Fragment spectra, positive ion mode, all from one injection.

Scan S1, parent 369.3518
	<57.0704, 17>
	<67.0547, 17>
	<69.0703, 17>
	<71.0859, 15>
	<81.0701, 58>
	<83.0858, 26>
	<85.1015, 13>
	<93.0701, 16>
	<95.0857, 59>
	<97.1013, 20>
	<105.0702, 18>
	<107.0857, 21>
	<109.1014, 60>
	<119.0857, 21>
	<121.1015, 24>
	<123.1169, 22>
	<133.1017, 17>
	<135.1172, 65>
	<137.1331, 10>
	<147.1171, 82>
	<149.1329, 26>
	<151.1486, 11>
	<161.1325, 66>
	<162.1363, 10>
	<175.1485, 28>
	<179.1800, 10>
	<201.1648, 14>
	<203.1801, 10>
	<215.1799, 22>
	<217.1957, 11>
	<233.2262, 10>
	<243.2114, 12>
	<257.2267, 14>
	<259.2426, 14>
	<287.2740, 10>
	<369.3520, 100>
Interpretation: The ion is C27H45+. tR 7.5 min.
Fragment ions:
57.0704 C4H9+
67.0547 C5H7+
69.0703 C5H9+
71.0859 C5H11+
81.0701 C6H9+
83.0858 C6H11+
85.1015 C6H13+
93.0701 C7H9+
95.0857 C7H11+
97.1013 C7H13+
105.0702 C8H9+
107.0857 C8H11+
109.1014 C8H13+
119.0857 C9H11+
121.1015 C9H13+
123.1169 C9H15+
133.1017 C10H13+
135.1172 C10H15+
137.1331 C10H17+
147.1171 C11H15+
149.1329 C11H17+
151.1486 C11H19+
161.1325 C12H17+
175.1485 C13H19+ (loss of C14H26)
179.1800 C13H23+ (loss of C14H22)
201.1648 C15H21+ (loss of C12H24)
203.1801 C15H23+ (loss of C12H22)
215.1799 C16H23+ (loss of C11H22)
217.1957 C16H25+ (loss of C11H20)
233.2262 C17H29+ (loss of C10H16)
243.2114 C18H27+ (loss of C9H18)
257.2267 C19H29+ (loss of C8H16)
259.2426 C19H31+ (loss of C8H14)
287.2740 C21H35+ (loss of C6H10)
369.3520 precursor

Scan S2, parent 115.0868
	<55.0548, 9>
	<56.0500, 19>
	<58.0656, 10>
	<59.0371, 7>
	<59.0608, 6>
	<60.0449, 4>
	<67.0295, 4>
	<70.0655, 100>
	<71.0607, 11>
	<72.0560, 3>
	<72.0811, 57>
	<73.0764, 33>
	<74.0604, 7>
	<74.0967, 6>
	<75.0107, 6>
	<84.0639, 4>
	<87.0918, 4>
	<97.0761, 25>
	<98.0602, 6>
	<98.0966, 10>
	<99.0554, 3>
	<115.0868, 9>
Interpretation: Likely formula C5H10N2O ([M+H]+, ion C5H11N2O+). tR 7.5 min.
Fragment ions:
55.0548 C4H7+ (loss of CH4N2O)
56.0500 C3H6N+ (loss of C2H5NO)
58.0656 C3H8N+ (loss of C2H3NO)
59.0608 C2H7N2+ (loss of C3H4O)
67.0295 C3H3N2+ (loss of C2H8O)
70.0655 C4H8N+ (loss of CH3NO)
71.0607 C3H7N2+ (loss of C2H4O)
72.0811 C4H10N+ (loss of HNCO)
73.0764 C3H9N2+ (loss of C2H2O)
74.0604 C3H8NO+ (loss of C2H3N)
87.0918 C4H11N2+ (loss of CO)
97.0761 C5H9N2+ (loss of H2O)
98.0602 C5H8NO+ (loss of NH3)
115.0868 precursor

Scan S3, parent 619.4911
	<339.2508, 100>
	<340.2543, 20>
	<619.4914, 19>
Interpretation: The ion is C36H68NaO6+. This ion alone may not settle the call. tR 7.5 min.
Fragment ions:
339.2508 C18H36NaO4+
619.4914 precursor

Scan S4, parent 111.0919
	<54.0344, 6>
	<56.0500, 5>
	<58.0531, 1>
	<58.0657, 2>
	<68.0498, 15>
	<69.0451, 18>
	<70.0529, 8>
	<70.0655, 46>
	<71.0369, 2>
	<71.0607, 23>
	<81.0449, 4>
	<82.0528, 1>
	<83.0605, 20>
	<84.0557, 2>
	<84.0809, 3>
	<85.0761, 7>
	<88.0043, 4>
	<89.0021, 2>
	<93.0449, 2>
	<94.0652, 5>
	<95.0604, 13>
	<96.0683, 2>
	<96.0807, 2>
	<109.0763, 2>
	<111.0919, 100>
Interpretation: The ion is C6H11N2+. tR 7.6 min.
Fragment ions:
54.0344 C3H4N+ (loss of C3H7N)
56.0500 C3H6N+ (loss of C3H5N)
68.0498 C4H6N+ (loss of C2H5N)
69.0451 C3H5N2+ (loss of C3H6)
70.0655 C4H8N+ (loss of C2H3N)
71.0607 C3H7N2+ (loss of C3H4)
81.0449 C4H5N2+ (loss of C2H6)
83.0605 C4H7N2+ (loss of C2H4)
84.0809 C5H10N+ (loss of HCN)
85.0761 C4H9N2+ (loss of C2H2)
94.0652 C6H8N+ (loss of NH3)
95.0604 C5H7N2+ (loss of CH4)
111.0919 precursor

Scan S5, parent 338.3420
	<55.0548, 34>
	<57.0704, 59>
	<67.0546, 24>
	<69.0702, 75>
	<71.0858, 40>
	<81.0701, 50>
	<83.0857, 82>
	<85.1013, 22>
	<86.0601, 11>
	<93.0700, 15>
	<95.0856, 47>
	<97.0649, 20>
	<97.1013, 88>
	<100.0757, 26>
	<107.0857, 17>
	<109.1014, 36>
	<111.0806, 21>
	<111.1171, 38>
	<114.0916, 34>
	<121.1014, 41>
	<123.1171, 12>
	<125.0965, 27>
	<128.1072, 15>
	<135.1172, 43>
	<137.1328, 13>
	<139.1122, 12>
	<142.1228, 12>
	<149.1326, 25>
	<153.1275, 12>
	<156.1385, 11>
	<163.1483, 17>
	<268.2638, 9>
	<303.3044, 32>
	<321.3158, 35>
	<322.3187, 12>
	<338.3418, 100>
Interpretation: C22H43NO, seen as [M+H]+: FA 22:1 amide. tR 7.6 min.
Fragment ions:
55.0548 C4H7+
57.0704 C4H9+
67.0546 C5H7+
69.0702 C5H9+
71.0858 C5H11+
81.0701 C6H9+
83.0857 C6H11+
85.1013 C6H13+
86.0601 C4H8NO+
93.0700 C7H9+
95.0856 C7H11+
97.0649 C6H9O+
97.1013 C7H13+
100.0757 C5H10NO+
107.0857 C8H11+
109.1014 C8H13+
111.0806 C7H11O+
111.1171 C8H15+
114.0916 C6H12NO+
121.1014 C9H13+
123.1171 C9H15+
125.0965 C8H13O+
128.1072 C7H14NO+
135.1172 C10H15+
137.1328 C10H17+
139.1122 C9H15O+ (loss of C13H29N)
142.1228 C8H16NO+ (loss of C14H28)
149.1326 C11H17+ (loss of C11H27NO)
156.1385 C9H18NO+ (loss of C13H26)
163.1483 C12H19+ (loss of C10H25NO)
268.2638 C17H34NO+ (loss of C5H10)
303.3044 C22H39+ (loss of H2O + NH3)
321.3158 C22H41O+ (loss of NH3)
338.3418 precursor

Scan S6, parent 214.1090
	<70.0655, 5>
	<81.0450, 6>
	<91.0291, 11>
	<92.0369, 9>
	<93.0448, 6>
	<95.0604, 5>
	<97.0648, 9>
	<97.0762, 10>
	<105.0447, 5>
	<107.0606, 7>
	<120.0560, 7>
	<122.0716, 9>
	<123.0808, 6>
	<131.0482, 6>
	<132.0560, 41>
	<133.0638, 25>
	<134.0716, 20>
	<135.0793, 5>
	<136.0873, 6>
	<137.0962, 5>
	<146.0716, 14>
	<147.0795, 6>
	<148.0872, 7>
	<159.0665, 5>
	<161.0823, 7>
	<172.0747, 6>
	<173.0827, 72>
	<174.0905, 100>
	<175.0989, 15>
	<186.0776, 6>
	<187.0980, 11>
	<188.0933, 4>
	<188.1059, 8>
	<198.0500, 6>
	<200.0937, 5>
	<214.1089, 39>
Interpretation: The ion is C11H12N5+. tR 7.6 min.
Fragment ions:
70.0655 C4H8N+ (loss of C7H4N4)
81.0450 C4H5N2+ (loss of C7H7N3)
91.0291 C5H3N2+ (loss of C6H9N3)
93.0448 C5H5N2+ (loss of C6H7N3)
95.0604 C5H7N2+ (loss of C6H5N3)
97.0762 C5H9N2+ (loss of C6H3N3)
105.0447 C6H5N2+ (loss of C5H7N3)
107.0606 C6H7N2+ (loss of C5H5N3)
120.0560 C6H6N3+ (loss of C5H6N2)
122.0716 C6H8N3+ (loss of C5H4N2)
132.0560 C7H6N3+ (loss of C4H6N2)
133.0638 C7H7N3+•
134.0716 C7H8N3+ (loss of C4H4N2)
136.0873 C7H10N3+ (loss of C4H2N2)
146.0716 C8H8N3+ (loss of C3H4N2)
148.0872 C8H10N3+ (loss of C3H2N2)
159.0665 C8H7N4+ (loss of C3H5N)
161.0823 C8H9N4+ (loss of C3H3N)
173.0827 C9H9N4+ (loss of C2H3N)
174.0905 C9H10N4+•
175.0989 C9H11N4+ (loss of C2HN)
186.0776 C9H8N5+ (loss of C2H4)
187.0980 C10H11N4+ (loss of HCN)
188.0933 C9H10N5+ (loss of C2H2)
200.0937 C10H10N5+ (loss of CH2)
214.1089 precursor

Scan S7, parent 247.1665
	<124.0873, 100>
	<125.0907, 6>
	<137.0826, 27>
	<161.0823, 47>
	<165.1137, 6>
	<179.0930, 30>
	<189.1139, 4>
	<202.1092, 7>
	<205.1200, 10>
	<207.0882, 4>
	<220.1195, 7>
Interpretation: The ion is C12H19N6+. tR 7.6 min.
Fragment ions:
124.0873 C6H10N3+ (loss of C6H9N3)
137.0826 C6H9N4+ (loss of C6H10N2)
161.0823 C8H9N4+ (loss of C4H10N2)
165.1137 C8H13N4+ (loss of C4H6N2)
189.1139 C10H13N4+ (loss of C2H6N2)
202.1092 C10H12N5+ (loss of C2H7N)
205.1200 C9H13N6+ (loss of C3H6)

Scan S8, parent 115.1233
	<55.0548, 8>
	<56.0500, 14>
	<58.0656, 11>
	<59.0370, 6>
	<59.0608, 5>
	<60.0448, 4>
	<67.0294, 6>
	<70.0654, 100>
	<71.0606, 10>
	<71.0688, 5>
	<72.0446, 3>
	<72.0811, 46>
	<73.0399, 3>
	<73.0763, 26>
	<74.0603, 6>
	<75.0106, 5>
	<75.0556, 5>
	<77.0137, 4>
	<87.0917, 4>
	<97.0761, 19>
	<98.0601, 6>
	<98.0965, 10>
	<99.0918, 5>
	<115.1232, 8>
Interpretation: Likely formula C6H14N2 ([M+H]+, ion C6H15N2+). tR 7.6 min.
Fragment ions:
55.0548 C4H7+ (loss of C2H8N2)
56.0500 C3H6N+ (loss of C3H9N)
58.0656 C3H8N+ (loss of C3H7N)
59.0608 C2H7N2+ (loss of C4H8)
70.0654 C4H8N+ (loss of C2H7N)
71.0606 C3H7N2+ (loss of C3H8)
72.0811 C4H10N+ (loss of C2H5N)
73.0763 C3H9N2+ (loss of C3H6)
87.0917 C4H11N2+ (loss of C2H4)
98.0965 C6H12N+ (loss of NH3)
99.0918 C5H11N2+ (loss of CH4)
115.1232 precursor

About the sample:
Organism or sample type: Homo sapiens
Mass spectrometer: Q Exactive
Study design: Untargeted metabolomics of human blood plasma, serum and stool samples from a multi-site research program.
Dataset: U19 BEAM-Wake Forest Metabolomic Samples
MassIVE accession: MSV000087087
